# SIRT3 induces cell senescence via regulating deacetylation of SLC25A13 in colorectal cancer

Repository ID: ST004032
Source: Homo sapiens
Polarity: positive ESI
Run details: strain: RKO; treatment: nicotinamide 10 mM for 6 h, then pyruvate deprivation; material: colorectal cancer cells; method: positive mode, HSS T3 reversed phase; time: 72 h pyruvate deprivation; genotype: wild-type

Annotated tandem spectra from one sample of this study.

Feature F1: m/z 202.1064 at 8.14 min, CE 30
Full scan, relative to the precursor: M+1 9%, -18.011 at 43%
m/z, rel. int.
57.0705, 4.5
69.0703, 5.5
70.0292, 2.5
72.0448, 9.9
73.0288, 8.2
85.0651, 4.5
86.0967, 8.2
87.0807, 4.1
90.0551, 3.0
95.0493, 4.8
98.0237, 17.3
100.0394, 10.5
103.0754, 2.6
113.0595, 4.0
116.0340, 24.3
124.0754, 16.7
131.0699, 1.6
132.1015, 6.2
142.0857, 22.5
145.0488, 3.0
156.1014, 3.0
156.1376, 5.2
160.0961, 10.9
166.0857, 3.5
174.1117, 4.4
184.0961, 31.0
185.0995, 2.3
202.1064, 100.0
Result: Ion formula C9H16NO4+; adduct and structure open. Likely class: Organooxygen compounds. Possibly formed in the source. (p = 1.00).
Annotated peaks: m/z 57.0705 C4H9+ | m/z 69.0703 C5H9+ | m/z 70.0292 C3H4NO+ | m/z 72.0448 C3H6NO+ | m/z 73.0288 C3H5O2+ | m/z 85.0651 C5H9O+ | m/z 86.0967 C5H12N+ | m/z 87.0807 C5H11O+ | m/z 90.0551 C3H8NO2+ | m/z 95.0493 C6H7O+ | m/z 98.0237 C4H4NO2+ | m/z 100.0394 C4H6NO2+ | m/z 103.0754 C5H11O2+ (C4H5NO2 lost) | m/z 113.0595 C6H9O2+ (C3H7NO2 lost) | m/z 116.0340 C4H6NO3+ (C5H10O lost) | m/z 124.0754 C7H10NO+ (C2H6O3 lost) | m/z 131.0699 C6H11O3+ (C3H5NO lost) | m/z 132.1015 C6H14NO2+ (C3H2O2 lost) | m/z 142.0857 C7H12NO2+ (C2H4O2 lost) | m/z 145.0488 C6H9O4+ (C3H7N lost) | m/z 156.1014 C8H14NO2+ (CH2O2 lost) | m/z 160.0961 C7H14NO3+ (C2H2O lost) | m/z 166.0857 C9H12NO2+ (2 H2O lost) | m/z 174.1117 C8H16NO3+ (CO lost) | m/z 184.0961 C9H14NO3+ (H2O lost) | m/z 202.1064 C9H16NO4+ precursor

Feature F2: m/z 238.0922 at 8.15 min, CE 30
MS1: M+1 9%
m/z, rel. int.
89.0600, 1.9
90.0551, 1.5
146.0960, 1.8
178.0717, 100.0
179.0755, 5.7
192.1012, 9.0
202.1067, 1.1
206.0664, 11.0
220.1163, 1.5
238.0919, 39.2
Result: Ion formula probably C9H12N5O3+. (p = 0.67).
Chance of each structure for C9H11N5O3 [M+H]+: COC(=O)C(C)Nc1nc2nc[nH]c2c(=O)[nH]1 (in silico): 0.14 | not listed: 0.86
Annotated peaks: m/z 178.0717 C7H8N5O+ (C2H4O2 lost) | m/z 206.0664 C8H8N5O2+ (CH4O lost) | m/z 238.0919 C9H12N5O3+ precursor

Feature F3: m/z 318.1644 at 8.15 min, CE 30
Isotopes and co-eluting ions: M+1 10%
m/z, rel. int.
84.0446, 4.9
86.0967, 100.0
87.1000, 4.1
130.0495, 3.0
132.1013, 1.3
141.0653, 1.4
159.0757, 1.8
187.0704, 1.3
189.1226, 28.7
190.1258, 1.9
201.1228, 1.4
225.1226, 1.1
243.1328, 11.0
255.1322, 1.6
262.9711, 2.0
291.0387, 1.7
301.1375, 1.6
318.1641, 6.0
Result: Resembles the [M+H]+ spectrum of gamma-Glutamylleucine (CC(C)CC(N=C(O)CCC(N)C(=O)O)C(=O)O, m/z 261.1445); the precursor differs by +C2H3NO. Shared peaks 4, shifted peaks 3. Formula C13H23N3O6, [M+H]+. Likely change: a glycine residue added. The formula is firmer than the structure.
Annotated peaks: m/z 84.0446 C4H6NO+ | m/z 86.0967 C5H12N+ | m/z 130.0495 C5H8NO3+ | m/z 132.1013 C6H14NO2+ | m/z 141.0653 C6H9N2O2+ | m/z 159.0757 C6H11N2O3+ | m/z 187.0704 C7H11N2O4+ | m/z 189.1226 C8H17N2O3+ | m/z 243.1328 C11H19N2O4+ (C2H5NO2 lost) | m/z 318.1641 C13H24N3O6+ precursor

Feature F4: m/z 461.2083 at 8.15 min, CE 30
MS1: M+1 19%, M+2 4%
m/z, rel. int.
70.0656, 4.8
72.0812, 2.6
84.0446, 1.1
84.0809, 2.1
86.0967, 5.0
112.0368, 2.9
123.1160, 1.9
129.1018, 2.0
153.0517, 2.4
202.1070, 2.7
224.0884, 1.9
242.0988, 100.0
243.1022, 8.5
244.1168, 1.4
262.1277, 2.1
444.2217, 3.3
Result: Ion formula C18H34N2NaO10+; adduct and structure open. (p = 0.92).
Annotated peaks: m/z 70.0656 C4H8N+ | m/z 86.0967 C5H12N+ | m/z 242.0988 C9H17NNaO5+

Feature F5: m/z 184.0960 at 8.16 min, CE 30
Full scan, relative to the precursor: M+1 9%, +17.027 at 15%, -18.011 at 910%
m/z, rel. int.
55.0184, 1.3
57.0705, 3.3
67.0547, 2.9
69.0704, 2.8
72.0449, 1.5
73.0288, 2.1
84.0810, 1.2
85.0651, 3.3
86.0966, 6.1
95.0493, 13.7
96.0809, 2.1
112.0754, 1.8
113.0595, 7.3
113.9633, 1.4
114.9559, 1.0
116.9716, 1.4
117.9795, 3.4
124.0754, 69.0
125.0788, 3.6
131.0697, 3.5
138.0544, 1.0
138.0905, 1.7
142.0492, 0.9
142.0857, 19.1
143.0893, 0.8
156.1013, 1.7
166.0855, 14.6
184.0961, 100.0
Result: Ion formula C9H14NO3+; adduct and structure open. (p = 0.99).
Annotated peaks: m/z 57.0705 C4H9+ | m/z 67.0547 C5H7+ | m/z 69.0704 C5H9+ | m/z 85.0651 C5H9O+ (C4H5NO2 lost) | m/z 86.0966 C5H12N+ (C4H2O3 lost) | m/z 95.0493 C6H7O+ (C3H7NO2 lost) | m/z 113.0595 C6H9O2+ (C3H5NO lost) | m/z 124.0754 C7H10NO+ (C2H4O2 lost) | m/z 131.0697 C6H11O3+ (C3H3N lost) | m/z 142.0857 C7H12NO2+ (C2H2O lost) | m/z 166.0855 C9H12NO2+ (H2O lost) | m/z 184.0961 C9H14NO3+ precursor

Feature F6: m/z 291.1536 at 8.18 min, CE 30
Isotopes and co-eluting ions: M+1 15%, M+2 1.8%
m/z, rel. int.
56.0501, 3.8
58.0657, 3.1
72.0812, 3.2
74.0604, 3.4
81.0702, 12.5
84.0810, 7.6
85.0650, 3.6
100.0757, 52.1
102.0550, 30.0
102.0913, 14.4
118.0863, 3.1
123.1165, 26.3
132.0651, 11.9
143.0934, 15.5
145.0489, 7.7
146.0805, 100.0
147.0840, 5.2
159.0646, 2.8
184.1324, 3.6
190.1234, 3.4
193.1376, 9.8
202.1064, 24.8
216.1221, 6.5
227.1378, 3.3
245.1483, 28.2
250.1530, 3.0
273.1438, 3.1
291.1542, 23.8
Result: Ion formula probably C12H23N2O6+. Likely class: Carboxylic acids and derivatives. (p = 0.86).
Annotated peaks: m/z 81.0702 C6H9+ | m/z 84.0810 C5H10N+ | m/z 100.0757 C5H10NO+ | m/z 102.0550 C4H8NO2+ | m/z 102.0913 C5H12NO+ | m/z 123.1165 C9H15+ | m/z 132.0651 C5H10NO3+ | m/z 145.0489 C6H9O4+ | m/z 146.0805 C6H12NO3+ | m/z 202.1064 C9H16NO4+ (C3H7NO2 lost) | m/z 216.1221 C10H18NO4+ (C2H5NO2 lost) | m/z 245.1483 C11H21N2O4+ (CH2O2 lost) | m/z 291.1542 C12H23N2O6+ precursor

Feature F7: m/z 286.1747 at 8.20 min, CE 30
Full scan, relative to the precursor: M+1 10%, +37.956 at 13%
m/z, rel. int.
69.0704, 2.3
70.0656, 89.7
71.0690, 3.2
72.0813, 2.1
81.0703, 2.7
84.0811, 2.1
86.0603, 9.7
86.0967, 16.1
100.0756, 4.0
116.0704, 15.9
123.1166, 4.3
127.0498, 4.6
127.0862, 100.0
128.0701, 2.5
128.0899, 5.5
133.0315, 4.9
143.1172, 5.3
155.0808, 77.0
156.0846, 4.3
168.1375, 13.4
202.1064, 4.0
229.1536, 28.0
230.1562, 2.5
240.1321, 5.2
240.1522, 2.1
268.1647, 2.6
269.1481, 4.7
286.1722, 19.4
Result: Likely formula C13H23N3O4 ([M+H]+, ion C13H24N3O4+). Likely class: Polypeptides. (p = 0.97).
Annotated peaks: m/z 70.0656 C4H8N+ | m/z 86.0603 C4H8NO+ | m/z 86.0967 C5H12N+ | m/z 100.0756 C5H10NO+ | m/z 116.0704 C5H10NO2+ | m/z 123.1166 C9H15+ | m/z 127.0498 C5H7N2O2+ | m/z 127.0862 C6H11N2O+ | m/z 143.1172 C7H15N2O+ | m/z 155.0808 C7H11N2O2+ | m/z 168.1375 C10H18NO+ | m/z 202.1064 C9H16NO4+ (C4H8N2 lost) | m/z 229.1536 C11H21N2O3+ (C2H3NO lost)

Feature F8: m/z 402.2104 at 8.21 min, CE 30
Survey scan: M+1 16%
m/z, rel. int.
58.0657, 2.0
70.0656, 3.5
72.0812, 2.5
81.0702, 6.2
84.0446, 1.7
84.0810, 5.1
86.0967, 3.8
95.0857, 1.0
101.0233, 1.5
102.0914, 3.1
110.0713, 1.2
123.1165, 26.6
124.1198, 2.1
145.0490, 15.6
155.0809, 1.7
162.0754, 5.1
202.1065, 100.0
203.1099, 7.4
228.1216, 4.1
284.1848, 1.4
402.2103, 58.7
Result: Likely formula C19H31NO8 ([M+H]+, ion C19H32NO8+). Likely class: Carboxylic acids and derivatives. (p = 0.98).
Chance of each structure for C19H31NO8 [M+H]+: CC1(C)CC(OC(=O)CCC(=O)O)CC(C)(C)N1CCOC(=O)CCC(=O)O (in silico): 0.22 | not listed: 0.78
Annotated peaks: m/z 81.0702 C6H9+ | m/z 84.0810 C5H10N+ | m/z 123.1165 C9H15+ | m/z 145.0490 C6H9O4+ | m/z 162.0754 C6H12NO4+ | m/z 202.1065 C9H16NO4+ | m/z 402.2103 C19H32NO8+ precursor
